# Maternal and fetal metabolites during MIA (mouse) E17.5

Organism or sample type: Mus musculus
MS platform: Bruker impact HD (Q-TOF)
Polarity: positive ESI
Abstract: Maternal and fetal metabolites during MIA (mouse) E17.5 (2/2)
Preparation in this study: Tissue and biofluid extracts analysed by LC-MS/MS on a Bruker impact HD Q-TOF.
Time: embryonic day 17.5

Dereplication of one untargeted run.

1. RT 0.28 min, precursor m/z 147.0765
84.0445	410	C4H6NO+ loss of CH5NO2
101.0707	38
102.0550	101	C4H8NO2+ loss of CH3NO
130.0499	999	C5H8NO3+ loss of NH3
131.0520	25
147.0764	770	C5H11N2O3+ (precursor)
ID: Glutamine, NC(=O)CCC(N)C(=O)O; C5H10N2O3, [M+H]+. No standard was run. Class: Carboxylic acids and derivatives.
Chance of each structure for C5H10N2O3 [M+H]+: Glutamine, NC(=O)CCC(N)C(=O)O 0.91 | none of these 0.09

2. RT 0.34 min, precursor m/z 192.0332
86.9922	55
88.0395	156	C3H6NO2+
100.0223	56	C4H6NS+ loss of C2H4O4
105.0014	54	C3H5O2S+ loss of C3H5NO2
113.0224	26
128.0182	24
141.0184	24
146.0278	999	C5H8NO2S+ loss of CH2O2
147.0301	64
175.0089	36
177.0397	141
192.0329	846	C6H10NO4S+ (precursor)
ID: Ion C6H10NO4S+, likely [M+H]+ of C6H9NO4S; structure open. Class: Carboxylic acids and derivatives.
Chance of each structure for C6H9NO4S [M+H]+: 2-methyl-1,3-thiazolidine-2,4-dicarboxylic acid, CC1(C(=O)O)NC(C(=O)O)CS1 0.50 | 2-(carboxymethyl)-1,3-thiazolidine-4-carboxylic acid, O=C(O)CC1NC(C(=O)O)CS1 0.08 | 2-methyl-1,3-thiazolidine-2,5-dicarboxylic acid, CC1(C(=O)O)NCC(C(=O)O)S1 0.05 | thiomorpholine-3,5-dicarboxylic acid, O=C(O)C1CSCC(C(=O)O)N1 0.04 | none of these 0.33

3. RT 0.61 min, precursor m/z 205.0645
85.0116	54	C4H5S+
102.0379	218	C4H8NS+
102.0556	153	C4H8NO2+
103.0414	12
104.0356	6	C3H6NO3+
116.0148	12
117.0130	6
144.0104	17	C5H6NO2S+ loss of C2H7NO
162.0196	24
169.0335	8
176.9832	13
188.0374	82	C7H10NO3S+ loss of NH3
205.0643	999	C7H13N2O3S+ (precursor)
ID: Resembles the [M+H]+ spectrum of Cys-gly (NC(CS)C(O)=NCC(=O)O, m/z 179.0485); the precursor differs by +C2H2. Ion C7H13N2O3S+, neutral C7H12N2O3S. Most simply C2H2 more (two carbons and a double bond), position undetermined. Treat the relationship as a lead only.

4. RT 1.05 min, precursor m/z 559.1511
137.0462	361	C5H5N4O+
138.0472	35
159.0281	408
160.0303	23
174.9973	42
208.9736	27
211.0116	36
224.0388	260
225.0371	28
228.9606	21
250.9905	25
290.0618	78
291.0720	999
292.0736	146
299.9300	22
311.0318	154
312.0281	21
327.0046	76
329.0422	234
330.0427	23
345.0106	39
356.0825	181
357.0824	29
422.1035	337
423.1060	36
439.7206	23
559.1523	94	C20H24N8NaO10+ (precursor)
ID: The ion is C20H24N8NaO10+. Class: Purine nucleosides.

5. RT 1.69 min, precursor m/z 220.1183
85.0657	9	C5H9O+
88.0382	5
90.0547	121	C3H8NO2+
95.0482	12	C6H7O+
98.0237	14	C4H4NO2+
103.0748	16	C5H11O2+ (piece *C(O)C(C)(C)CO)
112.0880	5
116.0371	15
124.0821	12
142.0879	22
150.9692	9
153.0035	6
166.0887	9
174.1090	14
177.0022	6
184.0984	81
195.0177	19
202.1079	168	C9H16NO4+ loss of H2O
203.0996	12
217.7881	5
220.1180	999	C9H18NO5+ (precursor)
ID: C9H17NO5, seen as [M+H]+. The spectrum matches pantothenic acid, CC(C)(CO)C(O)C(=O)NCCC(=O)O (MSI level 2). Compound class: Organic oxygen compounds > Organooxygen compounds.

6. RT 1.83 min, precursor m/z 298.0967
136.0625	999	C5H6N5+
137.0666	102
145.0360	32
182.0844	22
182.1366	22
234.0074	23
298.0977	376	C11H16N5O3S+ (precursor)
ID: [M+H]+ of C11H15N5O3S: 5'-methylthioadenosine, CSCC1OC(n2cnc3c(N)ncnc32)C(O)C1O, or an isomer much like it. Class: 5'-deoxyribonucleosides.
Chance of each structure for C11H15N5O3S [M+H]+: 5'-methylthioadenosine, CSCC1OC(n2cnc3c(N)ncnc32)C(O)C1O 0.45 | none of these 0.55

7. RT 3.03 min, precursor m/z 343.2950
183.1743	26
204.8962	21
240.2326	999	C15H30NO+
241.2370	172
343.2956	158	C19H39N2O3+ (precursor)
ID: The ion is C19H39N2O3+. Class: Carboxylic acids and derivatives.

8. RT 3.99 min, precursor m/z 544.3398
86.0984	21
125.0004	64	C2H6O4P+
184.0735	999	C5H15NO4P+
185.0772	41
361.2743	40	C23H37O3+
507.4978	20
544.3414	671	C28H51NO7P+ (precursor)
ID: Ion C28H51NO7P+, likely [M+H]+ of C28H50NO7P; structure open. Class: Glycerophospholipids.
